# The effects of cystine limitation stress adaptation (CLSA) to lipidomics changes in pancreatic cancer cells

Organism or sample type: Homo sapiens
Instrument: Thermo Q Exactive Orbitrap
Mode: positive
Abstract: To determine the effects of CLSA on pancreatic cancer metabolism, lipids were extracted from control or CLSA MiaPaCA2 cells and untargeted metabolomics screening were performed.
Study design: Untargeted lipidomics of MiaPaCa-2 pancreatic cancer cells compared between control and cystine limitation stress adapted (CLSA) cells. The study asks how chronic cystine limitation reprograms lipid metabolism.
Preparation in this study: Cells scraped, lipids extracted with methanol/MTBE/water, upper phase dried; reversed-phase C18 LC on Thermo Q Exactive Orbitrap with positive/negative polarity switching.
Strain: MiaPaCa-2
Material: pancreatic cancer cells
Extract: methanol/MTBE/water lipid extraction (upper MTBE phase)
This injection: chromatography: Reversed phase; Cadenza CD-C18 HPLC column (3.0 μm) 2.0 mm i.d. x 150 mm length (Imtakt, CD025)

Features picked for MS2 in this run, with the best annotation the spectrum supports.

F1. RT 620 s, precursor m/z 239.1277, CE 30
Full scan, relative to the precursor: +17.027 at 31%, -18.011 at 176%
123.0807 1.00 = C8H11O+ loss of C5H8O3
105.0339 0.70 = C7H5O+ loss of C6H14O3
163.0755 0.68 = C10H11O2+ loss of C3H8O2
111.0444 0.60 = C6H7O2+ loss of C7H12O2
89.0603 0.56 = C4H9O2+ loss of C9H10O2
179.1068 0.51 = C11H15O2+ loss of C2H4O2
109.0651 0.50 = C7H9O+ loss of C6H10O3
113.0600 0.48 = C6H9O2+ loss of C7H10O2
59.0500 0.46 = C3H7O+ loss of C10H12O3
193.1224 0.43 = C12H17O2+ loss of CH2O2
121.1014 0.41 = C9H13+ loss of C4H6O4
90.9772 0.37
221.2012 0.35
101.0602 0.30 = C5H9O2+ loss of C8H10O2
111.0808 0.30 = C7H11O+ loss of C6H8O3
109.1015 0.29 = C8H13+ loss of C5H6O4
119.0858 0.28 = C9H11+ loss of C4H8O4
95.0860 0.24 = C7H11+ loss of C6H8O4
137.0962 0.24 = C9H13O+ loss of C4H6O3
102.1281 0.23
57.0707 0.22 = C4H9+ loss of C9H10O4
175.1117 0.21 = C12H15O+ loss of CH2O2 + H2O
221.1169 0.19 = C13H17O3+ loss of H2O
81.0705 0.18 = C6H9+ loss of C7H10O4
203.1067 0.18 = C13H15O2+ loss of 2 H2O
163.1115 0.18 = C11H15O+ loss of C2H4O3
123.1167 0.14 = C9H15+ loss of C4H4O4
133.1015 0.10 = C10H13+ loss of C3H6O4
69.0705 0.10 = C5H9+ loss of C8H10O4
93.0704 0.09 = C7H9+ loss of C6H10O4
161.0963 0.09 = C11H13O+ loss of C2H6O3
97.0653 0.09 = C6H9O+ loss of C7H10O3
165.0911 0.08 = C10H13O2+ loss of C3H6O2
133.0859 0.08 = C6H13O3+ loss of C7H6O
85.0290 0.08 = C4H5O2+ loss of C9H14O2
67.0549 0.08 = C5H7+ loss of C8H12O4
Annotation: Ion formula C13H19O4+; adduct and structure open.

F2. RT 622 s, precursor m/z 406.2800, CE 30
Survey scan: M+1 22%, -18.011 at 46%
102.1282 1.00 = C6H16N+
88.1127 0.16 = C5H14N+
60.0816 0.13 = C3H10N+
85.1018 0.10 = C6H13+
74.0971 0.06 = C4H12N+
Annotation: Best ion formula, uncertain: C20H40NO7+. Another ion of the same compound would help confirm this.

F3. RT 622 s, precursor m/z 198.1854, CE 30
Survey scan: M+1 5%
198.1852 1.00 = C12H24NO+ precursor
72.0815 0.14 = C4H10N+ loss of C8H14O
100.1125 0.12 = C6H14N+ loss of C6H10O
86.0970 0.12 = C5H12N+ loss of C7H12O
83.0861 0.11 = C6H11+ loss of C6H13NO
58.0659 0.05 = C3H8N+ loss of C9H16O
140.1434 0.05 = C9H18N+ loss of C3H6O
69.0706 0.04 = C5H9+ loss of C7H15NO
126.1279 0.04 = C8H16N+ loss of C4H8O
97.1016 0.04 = C7H13+ loss of C5H11NO
180.1748 0.03 = C12H22N+ loss of H2O
91.0548 0.03 = C7H7+ loss of C5H17NO
85.1018 0.03 = C6H13+ loss of C6H11NO
137.1325 0.02 = C10H17+ loss of C2H7NO
71.0499 0.02 = C4H7O+ loss of C8H17N
71.0863 0.02 = C5H11+ loss of C7H13NO
95.0860 0.02 = C7H11+ loss of C5H13NO
98.0969 0.02 = C6H12N+ loss of C6H12O
57.0707 0.02 = C4H9+ loss of C8H15NO
81.0705 0.01 = C6H9+ loss of C6H15NO
55.0551 0.01 = C4H7+ loss of C8H17NO
123.1171 0.01 = C9H15+ loss of C3H9NO
141.1387 0.01
109.1016 0.01 = C8H13+ loss of C4H11NO
128.1072 0.01 = C7H14NO+ loss of C5H10
69.0550 0.01
155.1429 0.01 = C10H19O+ loss of C2H5N
123.0806 0.01
156.1384 0.01 = C9H18NO+ loss of C3H6
69.0530 0.01
138.1276 0.01 = C9H16N+ loss of C3H8O
85.0654 0.01 = C5H9O+ loss of C7H15N
110.0967 0.01 = C7H12N+ loss of C5H12O
Annotation: C12H24NO+; most likely C12H23NO as [M+H]+. No structure assigned.

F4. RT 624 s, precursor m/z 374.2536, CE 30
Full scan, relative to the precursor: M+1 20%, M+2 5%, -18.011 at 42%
102.1282 1.00 = C6H16N+
74.0971 0.31 = C4H12N+
88.1127 0.19 = C5H14N+
60.0816 0.13 = C3H10N+
85.1018 0.08 = C6H13+
Annotation: Best ion formula, uncertain: C19H36NO6+.

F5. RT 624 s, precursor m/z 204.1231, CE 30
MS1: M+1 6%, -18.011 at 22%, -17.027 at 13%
169.0860 1.00 = C9H13O3+ loss of H2O + NH3
109.0652 0.92 = C7H9O+ loss of C2H9NO3
123.0807 0.26 = C8H11O+ loss of CH7NO3
187.0966 0.21 = C9H15O4+ loss of NH3
141.0910 0.17 = C8H13O2+ loss of CH5NO2
127.0755 0.09 = C7H11O2+ loss of C2H7NO2
111.0444 0.07 = C6H7O2+ loss of C3H11NO2
151.0754 0.07 = C9H11O2+ loss of 2 H2O + NH3
81.0705 0.05 = C6H9+ loss of C3H9NO4
69.0166 0.04
99.0809 0.03
Annotation: Ion formula C9H18NO4+; adduct and structure open.

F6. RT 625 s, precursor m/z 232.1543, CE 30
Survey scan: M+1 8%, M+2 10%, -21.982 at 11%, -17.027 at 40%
97.0653 1.00 = C6H9O+ loss of C5H13NO3
99.0445 0.50 = C5H7O2+ loss of C6H15NO2
123.0806 0.23 = C8H11O+ loss of C3H11NO3
95.0860 0.20 = C7H11+ loss of C4H11NO4
101.0601 0.15 = C5H9O2+ loss of C6H13NO2
157.0860 0.12 = C8H13O3+ loss of C3H9NO
115.0757 0.12 = C6H11O2+ loss of C5H11NO2
109.1015 0.10 = C8H13+ loss of C3H9NO4
215.1280 0.08 = C11H19O4+ loss of NH3
179.1070 0.07 = C11H15O2+ loss of 2 H2O + NH3
57.0344 0.07 = C3H5O+ loss of C8H17NO3
68.9291 0.07
60.0816 0.06
137.0958 0.06 = C9H13O+ loss of C2H9NO3
55.0551 0.06 = C4H7+ loss of C7H15NO4
59.0500 0.06 = C3H7O+ loss of C8H15NO3
69.0706 0.05 = C5H9+ loss of C6H13NO4
169.0860 0.05 = C9H13O3+ loss of C2H9NO
68.9312 0.05
109.0652 0.05 = C7H9O+ loss of C4H13NO3
73.0655 0.04 = C4H9O+ loss of C7H13NO3
79.0549 0.04 = C6H7+ loss of C5H15NO4
151.1483 0.04
197.1175 0.04
139.0754 0.04
215.0916 0.03
155.0705 0.03
111.0809 0.03
Annotation: Ion formula C11H22NO4+; adduct and structure open.

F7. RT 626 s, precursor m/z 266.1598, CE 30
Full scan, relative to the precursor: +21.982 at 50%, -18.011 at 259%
101.0602 1.00 = C5H9O2+ loss of C6H15NO4
59.0500 0.72 = C3H7O+
102.1282 0.60
68.9911 0.52
123.0808 0.49 = C8H11O+ loss of C3H13NO5
71.0498 0.35 = C4H7O+ loss of C7H17NO5
97.0652 0.31 = C6H9O+ loss of C5H15NO5
115.0756 0.29 = C6H11O2+ loss of C5H13NO4
87.0446 0.25 = C4H7O2+ loss of C7H17NO4
57.0343 0.24 = C3H5O+
249.2325 0.20
99.0444 0.20 = C5H7O2+ loss of C6H17NO4
60.0816 0.11
131.0703 0.11 = C6H11O3+ loss of C5H13NO3
121.1013 0.11 = C9H13+ loss of C2H11NO6
74.0971 0.10
68.9926 0.10
61.0291 0.08 = C2H5O2+
55.0551 0.07 = C4H7+
101.1241 0.06
113.0600 0.06 = C6H9O2+ loss of C5H15NO4
221.2011 0.06
53.0030 0.06 = C3HO+
75.0447 0.06 = C3H7O2+ loss of C8H17NO4
245.2712 0.05
117.0915 0.05 = C6H13O2+ loss of C5H11NO4
67.0549 0.05 = C5H7+ loss of C6H17NO6
70.0090 0.05
173.2072 0.05
152.1153 0.05
172.8988 0.05
142.1606 0.04
Annotation: Ion formula C11H24NO6+; adduct and structure open.

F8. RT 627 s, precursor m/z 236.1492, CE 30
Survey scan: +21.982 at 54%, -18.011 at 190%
101.0601 1.00 = C5H9O2+ loss of C5H13NO3
59.0500 0.89 = C3H7O+ loss of C7H15NO4
72.0815 0.76
155.1065 0.67 = C9H15O2+ loss of CH7NO3
97.0652 0.67 = C6H9O+ loss of C4H13NO4
102.1282 0.62
90.9773 0.49
87.0446 0.49 = C4H7O2+ loss of C6H15NO3
159.0652 0.44 = C7H11O4+ loss of C3H11NO
102.0554 0.37
137.0960 0.23 = C9H13O+ loss of CH9NO4
218.1178 0.21
165.0912 0.21 = C10H13O2+ loss of H9NO3
183.1015 0.20 = C10H15O3+ loss of 2 H2O + NH3
113.0602 0.19 = C6H9O2+ loss of C4H13NO3
102.0635 0.17
119.1264 0.15
219.0473 0.15
81.0705 0.13 = C6H9+ loss of C4H13NO5
115.0754 0.12 = C6H11O2+ loss of C4H11NO3
118.1229 0.12
109.1015 0.12 = C8H13+ loss of C2H9NO5
176.1432 0.11
201.1125 0.10 = C10H17O4+ loss of H2O + NH3
209.8885 0.10
202.0548 0.10
54.0576 0.09
82.9581 0.09
168.8183 0.09
202.7640 0.08
Annotation: Ion formula C10H22NO5+; adduct and structure open.

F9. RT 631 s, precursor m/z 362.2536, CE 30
102.1282 1.00
74.0971 0.39
60.0816 0.18
99.0446 0.17 = C5H7O2+
88.1127 0.13
97.0653 0.12 = C6H9O+
85.1018 0.11 = C6H13+
101.0602 0.07 = C5H9O2+
113.0601 0.07 = C6H9O2+
123.0808 0.04 = C8H11O+
111.0808 0.04 = C7H11O+
57.0343 0.04
115.0757 0.03
69.0706 0.03
71.0499 0.03
Annotation: Ion formula C18H36NO6+; adduct and structure open.

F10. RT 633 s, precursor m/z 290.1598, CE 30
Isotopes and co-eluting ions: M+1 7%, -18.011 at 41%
169.0860 1.00 = C9H13O3+ loss of C4H11NO3
60.0816 0.52
127.0756 0.37 = C7H11O2+ loss of C6H13NO4
101.0602 0.31 = C5H9O2+ loss of C8H15NO4
102.1282 0.29
74.0972 0.27
227.1279 0.25 = C12H19O4+ loss of CH5NO2
167.1068 0.20 = C10H15O2+ loss of C3H9NO4
97.0653 0.18 = C6H9O+ loss of C7H15NO5
139.1118 0.15 = C9H15O+ loss of C4H9NO5
185.1172 0.14 = C10H17O3+ loss of C3H7NO3
111.0445 0.13 = C6H7O2+ loss of C7H17NO4
88.1127 0.12
113.0601 0.10 = C6H9O2+ loss of C7H15NO4
99.0445 0.10 = C5H7O2+ loss of C8H17NO4
109.0652 0.10 = C7H9O+ loss of C6H15NO5
123.0807 0.09 = C8H11O+ loss of C5H13NO5
95.0861 0.09 = C7H11+ loss of C6H13NO6
255.1230 0.08 = C13H19O5+ loss of H2O + NH3
121.1014 0.07 = C9H13+ loss of C4H11NO6
209.1178 0.05 = C12H17O3+ loss of CH7NO3
157.1226 0.05 = C9H17O2+ loss of C4H7NO4
273.1326 0.05 = C13H21O6+ loss of NH3
237.1121 0.05 = C13H17O4+ loss of 2 H2O + NH3
115.0756 0.04 = C6H11O2+ loss of C7H13NO4
111.0808 0.04 = C7H11O+ loss of C6H13NO5
99.0808 0.04
59.0499 0.04
123.1170 0.04
181.1222 0.03
Annotation: Ion formula C13H24NO6+; adduct and structure open.

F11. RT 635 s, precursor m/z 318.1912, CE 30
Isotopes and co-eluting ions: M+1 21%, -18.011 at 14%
102.1282 1.00
99.0445 0.89 = C5H7O2+
74.0971 0.74
97.0653 0.67 = C6H9O+
88.1127 0.45
115.0757 0.42 = C6H11O2+
101.0602 0.40 = C5H9O2+
60.0816 0.37
113.0601 0.28 = C6H9O2+
157.0859 0.21 = C8H13O3+ loss of C7H15NO3
123.0807 0.19 = C8H11O+ loss of C7H17NO5
95.0861 0.17 = C7H11+
59.0500 0.13 = C3H7O+
69.0706 0.11 = C5H9+
137.0961 0.10 = C9H13O+ loss of C6H15NO5
109.0652 0.10 = C7H9O+
55.0551 0.09 = C4H7+
85.1018 0.09 = C6H13+
111.0808 0.08 = C7H11O+
169.0858 0.08 = C9H13O3+ loss of C6H15NO3
109.1016 0.08 = C8H13+
57.0343 0.07 = C3H5O+
111.0445 0.07 = C6H7O2+
141.0911 0.07 = C8H13O2+ loss of C7H15NO4
73.0655 0.06 = C4H9O+
125.0599 0.05 = C7H9O2+ loss of C8H19NO4
95.0496 0.05 = C6H7O+
81.0705 0.05 = C6H9+
99.0809 0.05 = C6H11O+
225.1123 0.05 = C12H17O4+ loss of C3H11NO2
165.0910 0.05 = C10H13O2+ loss of C5H15NO4
121.1013 0.05 = C9H13+ loss of C6H15NO6
179.1064 0.04
79.0549 0.04 = C6H7+
83.0861 0.04
93.0702 0.04
Annotation: Ion formula C15H28NO6+; adduct and structure open.

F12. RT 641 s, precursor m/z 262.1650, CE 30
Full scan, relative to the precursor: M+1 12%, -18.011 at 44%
169.0860 1.00 = C9H13O3+ loss of C3H11NO2
101.0602 0.51 = C5H9O2+ loss of C7H15NO3
99.0810 0.47 = C6H11O+ loss of C6H13NO4
127.0756 0.38 = C7H11O2+ loss of C5H13NO3
60.0816 0.25
113.0601 0.24 = C6H9O2+ loss of C6H15NO3
109.0652 0.20 = C7H9O+ loss of C5H15NO4
227.1280 0.17 = C12H19O4+ loss of H2O + NH3
97.0654 0.15 = C6H9O+ loss of C6H15NO4
88.1127 0.14
123.0808 0.10 = C8H11O+ loss of C4H13NO4
57.0344 0.10 = C3H5O+
111.0809 0.09 = C7H11O+ loss of C5H13NO4
121.1015 0.08 = C9H13+ loss of C3H11NO5
167.1069 0.07 = C10H15O2+ loss of C2H9NO3
74.0972 0.07
209.1176 0.06 = C12H17O3+ loss of 2 H2O + NH3
125.0600 0.06 = C7H9O2+ loss of C5H15NO3
59.0500 0.06 = C3H7O+
99.0446 0.05 = C5H7O2+ loss of C7H17NO3
139.1120 0.05 = C9H15O+ loss of C3H9NO4
107.0860 0.05 = C8H11+ loss of C4H13NO5
167.0705 0.05 = C9H11O3+ loss of C3H13NO2
83.0499 0.05 = C5H7O+ loss of C7H17NO4
191.1072 0.04 = C12H15O2+ loss of H9NO3
185.0810 0.04 = C9H13O4+ loss of C3H11NO
Annotation: Ion formula C12H24NO5+; adduct and structure open.
